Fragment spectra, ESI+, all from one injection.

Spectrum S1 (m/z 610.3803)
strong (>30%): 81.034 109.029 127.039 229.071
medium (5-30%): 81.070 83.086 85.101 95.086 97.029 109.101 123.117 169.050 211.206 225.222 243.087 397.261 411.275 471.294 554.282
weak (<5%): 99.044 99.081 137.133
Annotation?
Likely formula C29H52O12 ([M+NH4]+, ion C29H56NO12+). Likely class: Saccharolipids. Estimated probability 0.97. Retention time: 657 s.
Peak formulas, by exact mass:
  81.034 = C5H5O+
  81.070 = C6H9+
  83.086 = C6H11+
  85.101 = C6H13+
  95.086 = C7H11+
  97.029 = C5H5O2+
  99.044 = C5H7O2+
  99.081 = C6H11O+
  109.029 = C6H5O2+
  109.101 = C8H13+
  123.117 = C9H15+
  127.039 = C6H7O3+
  137.133 = C10H17+
  169.050 = C8H9O4+
  211.206 = C14H27O+
  225.222 = C15H29O+
  229.071 = C10H13O6+
  243.087 = C11H15O6+

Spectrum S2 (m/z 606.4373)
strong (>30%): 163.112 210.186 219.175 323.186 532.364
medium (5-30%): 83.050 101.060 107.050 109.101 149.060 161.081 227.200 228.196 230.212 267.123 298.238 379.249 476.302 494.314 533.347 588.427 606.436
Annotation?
Likely formula C35H59NO7 ([M+H]+, ion C35H60NO7+). Estimated probability 0.79. Retention time: 659 s.
Peak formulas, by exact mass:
  83.050 = C5H7O+
  101.060 = C5H9O2+
  107.050 = C7H7O+
  109.101 = C8H13+
  149.060 = C9H9O2+
  161.081 = C7H13O4+
  163.112 = C11H15O+
  210.186 = C13H24NO+
  219.175 = C15H23O+
  227.200 = C14H27O2+
  228.196 = C13H26NO2+
  230.212 = C13H28NO2+
  267.123 = C14H19O5+
  298.238 = C17H32NO3+
  323.186 = C18H27O5+
  379.249 = C22H35O5+
  476.302 = C27H42NO6+
  532.364 = C31H50NO6+ (loss of C4H10O)
  533.347 = C31H49O7+ (loss of C4H11N)
  588.427 = C35H58NO6+ (loss of H2O)
  606.436 = precursor

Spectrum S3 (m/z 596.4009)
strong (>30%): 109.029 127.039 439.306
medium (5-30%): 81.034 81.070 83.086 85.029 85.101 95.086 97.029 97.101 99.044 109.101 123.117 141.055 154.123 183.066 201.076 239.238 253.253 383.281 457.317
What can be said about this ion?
Likely formula C29H54O11 ([M+NH4]+, ion C29H58NO11+). Likely class: Saccharolipids. Estimated probability 0.94. Retention time: 660 s.
Peak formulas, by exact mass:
  81.034 = C5H5O+
  81.070 = C6H9+
  83.086 = C6H11+
  85.029 = C4H5O2+
  85.101 = C6H13+
  95.086 = C7H11+
  97.029 = C5H5O2+
  97.101 = C7H13+
  99.044 = C5H7O2+
  109.029 = C6H5O2+
  109.101 = C8H13+
  123.117 = C9H15+
  127.039 = C6H7O3+
  141.055 = C7H9O3+
  154.123 = C9H16NO+
  183.066 = C9H11O4+
  201.076 = C9H13O5+
  239.238 = C16H31O+
  253.253 = C17H33O+

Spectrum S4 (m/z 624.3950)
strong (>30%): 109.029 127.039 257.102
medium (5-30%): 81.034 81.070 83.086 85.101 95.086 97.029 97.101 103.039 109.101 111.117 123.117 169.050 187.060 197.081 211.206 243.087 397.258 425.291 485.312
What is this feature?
Likely formula C30H54O12 ([M+NH4]+, ion C30H58NO12+). Estimated probability 0.99. Retention time: 661 s.
Peak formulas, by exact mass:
  81.034 = C5H5O+
  81.070 = C6H9+
  83.086 = C6H11+
  85.101 = C6H13+
  95.086 = C7H11+
  97.029 = C5H5O2+
  97.101 = C7H13+
  103.039 = C4H7O3+
  109.029 = C6H5O2+
  109.101 = C8H13+
  111.117 = C8H15+
  123.117 = C9H15+
  127.039 = C6H7O3+
  169.050 = C8H9O4+
  187.060 = C8H11O5+
  197.081 = C10H13O4+
  211.206 = C14H27O+
  243.087 = C11H15O6+
  257.102 = C12H17O6+

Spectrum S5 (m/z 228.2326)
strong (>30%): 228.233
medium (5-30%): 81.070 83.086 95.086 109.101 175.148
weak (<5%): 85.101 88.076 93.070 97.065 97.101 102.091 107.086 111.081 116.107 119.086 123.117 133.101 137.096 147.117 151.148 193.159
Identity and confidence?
Ion formula C14H30NO+; adduct and structure open. Estimated probability 0.97. Retention time: 662 s.
Peak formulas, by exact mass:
  81.070 = C6H9+
  83.086 = C6H11+
  85.101 = C6H13+
  88.076 = C4H10NO+
  93.070 = C7H9+
  95.086 = C7H11+
  97.065 = C6H9O+
  97.101 = C7H13+
  102.091 = C5H12NO+
  107.086 = C8H11+
  109.101 = C8H13+
  111.081 = C7H11O+
  116.107 = C6H14NO+
  123.117 = C9H15+
  151.148 = C11H19+ (loss of C3H11NO)
  228.233 = precursor

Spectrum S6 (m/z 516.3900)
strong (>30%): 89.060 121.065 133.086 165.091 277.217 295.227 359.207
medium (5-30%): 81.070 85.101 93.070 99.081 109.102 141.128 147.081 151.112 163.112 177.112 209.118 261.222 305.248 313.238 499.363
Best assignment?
Likely formula C28H50O7 ([M+NH4]+, ion C28H54NO7+). Estimated probability 1.00. Retention time: 663 s.
Peak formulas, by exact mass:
  81.070 = C6H9+
  85.101 = C6H13+
  93.070 = C7H9+
  99.081 = C6H11O+
  109.102 = C8H13+
  121.065 = C8H9O+
  141.128 = C9H17O+
  147.081 = C10H11O+
  151.112 = C10H15O+
  163.112 = C11H15O+
  165.091 = C10H13O2+
  209.118 = C12H17O3+
  261.222 = C18H29O+
  277.217 = C18H29O2+
  295.227 = C18H31O3+
  313.238 = C18H33O4+
  359.207 = C18H31O7+
  499.363 = C28H51O7+ (loss of NH3)

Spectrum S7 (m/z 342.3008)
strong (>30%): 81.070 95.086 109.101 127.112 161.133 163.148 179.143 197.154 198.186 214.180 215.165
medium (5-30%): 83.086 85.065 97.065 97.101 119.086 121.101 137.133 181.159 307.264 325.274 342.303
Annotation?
Ion formula C20H40NO3+; adduct and structure open. Estimated probability 0.91. Retention time: 663 s.
Peak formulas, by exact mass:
  81.070 = C6H9+
  83.086 = C6H11+
  85.065 = C5H9O+
  95.086 = C7H11+
  97.065 = C6H9O+
  97.101 = C7H13+
  109.101 = C8H13+
  119.086 = C9H11+
  121.101 = C9H13+
  127.112 = C8H15O+
  137.133 = C10H17+
  161.133 = C12H17+
  163.148 = C12H19+
  179.143 = C12H19O+
  181.159 = C12H21O+
  197.154 = C12H21O2+
  198.186 = C12H24NO+
  214.180 = C12H24NO2+
  215.165 = C12H23O3+
  307.264 = C20H35O2+ (loss of H2O + NH3)
  325.274 = C20H37O3+ (loss of NH3)
  342.303 = precursor

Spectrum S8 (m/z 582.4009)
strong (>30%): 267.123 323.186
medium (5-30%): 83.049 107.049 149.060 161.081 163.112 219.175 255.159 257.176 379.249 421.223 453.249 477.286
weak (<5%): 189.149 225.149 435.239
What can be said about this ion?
Likely formula C32H52O8 ([M+NH4]+, ion C32H56NO8+). Estimated probability 0.92. Retention time: 665 s.
Peak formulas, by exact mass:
  83.049 = C5H7O+
  107.049 = C7H7O+
  149.060 = C9H9O2+
  161.081 = C7H13O4+
  163.112 = C11H15O+
  189.149 = C10H21O3+
  219.175 = C15H23O+
  225.149 = C13H21O3+
  255.159 = C14H23O4+
  257.176 = C14H25O4+
  267.123 = C14H19O5+
  323.186 = C18H27O5+
  379.249 = C22H35O5+
  453.249 = C24H37O8+

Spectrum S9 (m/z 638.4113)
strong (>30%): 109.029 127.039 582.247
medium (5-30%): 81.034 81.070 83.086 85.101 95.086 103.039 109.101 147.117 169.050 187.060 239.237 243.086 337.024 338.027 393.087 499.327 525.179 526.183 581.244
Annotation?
Likely formula C31H56O12 ([M+NH4]+, ion C31H60NO12+). Estimated probability 0.97. Retention time: 671 s.
Peak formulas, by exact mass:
  81.034 = C5H5O+
  81.070 = C6H9+
  83.086 = C6H11+
  85.101 = C6H13+
  95.086 = C7H11+
  103.039 = C4H7O3+
  109.029 = C6H5O2+
  109.101 = C8H13+
  127.039 = C6H7O3+
  147.117 = C11H15+
  169.050 = C8H9O4+
  187.060 = C8H11O5+
  239.237 = C16H31O+
  243.086 = C11H15O6+

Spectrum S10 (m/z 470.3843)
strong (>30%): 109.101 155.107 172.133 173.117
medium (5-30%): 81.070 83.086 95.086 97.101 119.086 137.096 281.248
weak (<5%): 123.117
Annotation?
Ion formula C27H52NO5+; adduct and structure open. Estimated probability 0.94. Retention time: 671 s.
Peak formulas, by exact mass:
  81.070 = C6H9+
  83.086 = C6H11+
  95.086 = C7H11+
  97.101 = C7H13+
  109.101 = C8H13+
  119.086 = C9H11+
  123.117 = C9H15+
  137.096 = C9H13O+
  155.107 = C9H15O2+
  172.133 = C9H18NO2+
  173.117 = C9H17O3+
  281.248 = C18H33O2+

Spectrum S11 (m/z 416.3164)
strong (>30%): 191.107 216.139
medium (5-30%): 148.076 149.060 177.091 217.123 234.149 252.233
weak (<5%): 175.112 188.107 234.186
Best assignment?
Ion formula C26H42NO3+; adduct and structure open. Estimated probability 0.98. Retention time: 681 s.
Peak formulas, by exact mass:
  148.076 = C9H10NO+
  149.060 = C9H9O2+
  175.112 = C12H15O+
  177.091 = C11H13O2+
  188.107 = C12H14NO+
  191.107 = C12H15O2+
  216.139 = C14H18NO+
  217.123 = C14H17O2+
  234.149 = C14H20NO2+
  234.186 = C15H24NO+
  252.233 = C16H30NO+

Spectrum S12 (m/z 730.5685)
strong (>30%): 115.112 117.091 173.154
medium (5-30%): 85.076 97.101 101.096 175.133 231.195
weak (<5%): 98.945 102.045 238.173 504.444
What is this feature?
Likely formula C37H76O12 ([M+NH4]+, ion C37H80NO12+). Likely class: Organooxygen compounds. Estimated probability 0.91. Retention time: 681 s.
Peak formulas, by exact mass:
  97.101 = C7H13+
  101.096 = C6H13O+
  115.112 = C7H15O+
  117.091 = C6H13O2+
  173.154 = C10H21O2+
  175.133 = C9H19O3+
  231.195 = C13H27O3+
Structure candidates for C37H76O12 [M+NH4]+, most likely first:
  CCCCOCC(C)OCC(C)OCC(C)OCC(C)OCC(C)OCC(C)OCC(C)OCC(C)OCC(C)OCC(C)OCC(C)O: 38%
  CCCCOC(C)COC(C)COC(C)COC(C)COC(C)COC(C)COC(C)COC(C)COC(C)COC(C)COC(C)CO: 13%
  CCCCOCCCOCCCOCCCOCCCOCCCOCCCOCCCOCCCOCCCOCCCOCCCO: 3%
  other: 46%

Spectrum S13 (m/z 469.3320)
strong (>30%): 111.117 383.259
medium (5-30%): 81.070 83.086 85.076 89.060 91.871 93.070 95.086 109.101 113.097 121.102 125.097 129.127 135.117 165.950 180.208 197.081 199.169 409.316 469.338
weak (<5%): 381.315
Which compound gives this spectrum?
Ion formula C30H45O4+; adduct and structure open. Estimated probability 0.94. Retention time: 685 s.
Peak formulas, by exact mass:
  81.070 = C6H9+
  83.086 = C6H11+
  93.070 = C7H9+
  95.086 = C7H11+
  109.101 = C8H13+
  111.117 = C8H15+
  113.097 = C7H13O+
  121.102 = C9H13+
  125.097 = C8H13O+
  129.127 = C8H17O+
  135.117 = C10H15+
  197.081 = C10H13O4+
  199.169 = C12H23O2+
  381.315 = C27H41O+ (loss of C3H4O3)
  383.259 = C25H35O3+ (loss of C5H10O)

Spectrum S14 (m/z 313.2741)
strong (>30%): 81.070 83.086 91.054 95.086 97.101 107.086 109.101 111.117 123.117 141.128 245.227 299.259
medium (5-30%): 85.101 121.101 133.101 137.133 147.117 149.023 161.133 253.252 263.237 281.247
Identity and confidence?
Ion formula C19H37O3+; adduct and structure open. Estimated probability 1.00. Retention time: 686 s.
Peak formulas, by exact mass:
  81.070 = C6H9+
  83.086 = C6H11+
  85.101 = C6H13+
  91.054 = C7H7+
  95.086 = C7H11+
  97.101 = C7H13+
  107.086 = C8H11+
  109.101 = C8H13+
  111.117 = C8H15+
  121.101 = C9H13+
  123.117 = C9H15+
  133.101 = C10H13+
  137.133 = C10H17+
  141.128 = C9H17O+
  147.117 = C11H15+
  161.133 = C12H17+
  245.227 = C18H29+ (loss of CH8O3)
  253.252 = C17H33O+ (loss of C2H4O2)
  263.237 = C18H31O+ (loss of CH6O2)
  281.247 = C18H33O2+ (loss of CH4O)
  299.259 = C18H35O3+ (loss of CH2)

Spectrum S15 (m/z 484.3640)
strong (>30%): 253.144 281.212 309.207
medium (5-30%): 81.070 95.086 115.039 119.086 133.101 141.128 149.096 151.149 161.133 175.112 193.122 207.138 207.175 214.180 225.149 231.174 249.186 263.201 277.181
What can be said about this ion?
Likely formula C27H46O6 ([M+NH4]+, ion C27H50NO6+). Estimated probability 0.95. Retention time: 686 s.
Peak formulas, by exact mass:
  81.070 = C6H9+
  95.086 = C7H11+
  115.039 = C5H7O3+
  119.086 = C9H11+
  133.101 = C10H13+
  141.128 = C9H17O+
  149.096 = C10H13O+
  151.149 = C11H19+
  161.133 = C12H17+
  175.112 = C12H15O+
  193.122 = C12H17O2+
  207.138 = C13H19O2+
  207.175 = C14H23O+
  214.180 = C12H24NO2+
  225.149 = C13H21O3+
  231.174 = C16H23O+
  249.186 = C16H25O2+
  253.144 = C14H21O4+
  263.201 = C17H27O2+
  281.212 = C17H29O3+
  309.207 = C18H29O4+

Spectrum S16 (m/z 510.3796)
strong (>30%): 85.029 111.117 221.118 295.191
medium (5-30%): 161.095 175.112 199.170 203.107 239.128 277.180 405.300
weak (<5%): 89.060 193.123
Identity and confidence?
Ion formula C29H52NO6+; adduct and structure open. Estimated probability 0.97. Retention time: 687 s.
Peak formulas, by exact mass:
  85.029 = C4H5O2+
  111.117 = C8H15+
  161.095 = C11H13O+
  175.112 = C12H15O+
  193.123 = C12H17O2+
  199.170 = C12H23O2+
  203.107 = C13H15O2+
  221.118 = C13H17O3+
  239.128 = C13H19O4+
  277.180 = C17H25O3+
  295.191 = C17H27O4+
  405.300 = C25H41O4+

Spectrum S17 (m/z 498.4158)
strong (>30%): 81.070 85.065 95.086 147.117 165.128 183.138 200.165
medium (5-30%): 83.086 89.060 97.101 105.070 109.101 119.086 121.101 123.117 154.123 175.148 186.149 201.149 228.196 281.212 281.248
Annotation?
Ion formula probably C29H56NO5+. Estimated probability 0.82. Retention time: 693 s.
Peak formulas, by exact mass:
  81.070 = C6H9+
  83.086 = C6H11+
  85.065 = C5H9O+
  95.086 = C7H11+
  97.101 = C7H13+
  105.070 = C8H9+
  109.101 = C8H13+
  119.086 = C9H11+
  121.101 = C9H13+
  123.117 = C9H15+
  147.117 = C11H15+
  154.123 = C9H16NO+
  165.128 = C11H17O+
  175.148 = C13H19+
  183.138 = C11H19O2+
  186.149 = C10H20NO2+
  200.165 = C11H22NO2+
  201.149 = C11H21O3+
  228.196 = C13H26NO2+
  281.212 = C17H29O3+
  281.248 = C18H33O2+

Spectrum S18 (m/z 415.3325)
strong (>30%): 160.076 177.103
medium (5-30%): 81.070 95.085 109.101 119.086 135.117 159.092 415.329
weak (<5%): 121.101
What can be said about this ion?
Likely formula C26H42N2O2 ([M+H]+, ion C26H43N2O2+). Estimated probability 0.91. Retention time: 697 s.
Peak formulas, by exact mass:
  81.070 = C6H9+
  95.085 = C7H11+
  109.101 = C8H13+
  119.086 = C9H11+
  121.101 = C9H13+
  135.117 = C10H15+
  159.092 = C10H11N2+
  160.076 = C10H10NO+
  177.103 = C10H13N2O+
  415.329 = precursor
Structure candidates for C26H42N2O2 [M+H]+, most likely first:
  C16 0 N-Acyl Serotonin, CCCCCCCCCCCCCCCC(=O)NCCc1c[nH]c2ccc(O)cc12: 9%
  CCCCCCCCCCCCCCCC(=O)NCCN1Cc2ccccc2C1=O (in silico): 6%
  other: 85%

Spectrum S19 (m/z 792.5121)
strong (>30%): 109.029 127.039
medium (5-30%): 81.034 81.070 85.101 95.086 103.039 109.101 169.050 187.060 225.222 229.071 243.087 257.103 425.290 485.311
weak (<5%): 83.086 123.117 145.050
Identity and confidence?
Likely formula C40H70O14 ([M+NH4]+, ion C40H74NO14+). Likely class: Saccharolipids. Estimated probability 0.94. Retention time: 700 s.
Peak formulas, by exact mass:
  81.034 = C5H5O+
  81.070 = C6H9+
  83.086 = C6H11+
  85.101 = C6H13+
  95.086 = C7H11+
  103.039 = C4H7O3+
  109.029 = C6H5O2+
  109.101 = C8H13+
  123.117 = C9H15+
  127.039 = C6H7O3+
  145.050 = C6H9O4+
  169.050 = C8H9O4+
  187.060 = C8H11O5+
  225.222 = C15H29O+
  229.071 = C10H13O6+
  243.087 = C11H15O6+
  257.103 = C12H17O6+
  425.290 = C24H41O6+
  485.311 = C26H45O8+

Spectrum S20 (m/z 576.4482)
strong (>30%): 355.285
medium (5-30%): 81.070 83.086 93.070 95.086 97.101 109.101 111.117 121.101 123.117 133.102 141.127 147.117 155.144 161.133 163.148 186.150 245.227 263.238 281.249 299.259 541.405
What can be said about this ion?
Likely formula C31H58O8 ([M+NH4]+, ion C31H62NO8+). Estimated probability 0.99. Retention time: 700 s.
Peak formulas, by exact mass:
  81.070 = C6H9+
  83.086 = C6H11+
  93.070 = C7H9+
  95.086 = C7H11+
  97.101 = C7H13+
  109.101 = C8H13+
  111.117 = C8H15+
  121.101 = C9H13+
  123.117 = C9H15+
  133.102 = C10H13+
  141.127 = C9H17O+
  147.117 = C11H15+
  155.144 = C10H19O+
  161.133 = C12H17+
  163.148 = C12H19+
  186.150 = C10H20NO2+
  245.227 = C18H29+
  263.238 = C18H31O+
  281.249 = C18H33O2+
  299.259 = C18H35O3+
  355.285 = C21H39O4+

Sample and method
Source given for the study: environmental samples
Instrument: Q Exactive
Extract: solid phase extraction (PPL), methanol
Material: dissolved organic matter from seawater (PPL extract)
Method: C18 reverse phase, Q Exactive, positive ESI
Data set: Lab ETNP 2017 and 2018
MassIVE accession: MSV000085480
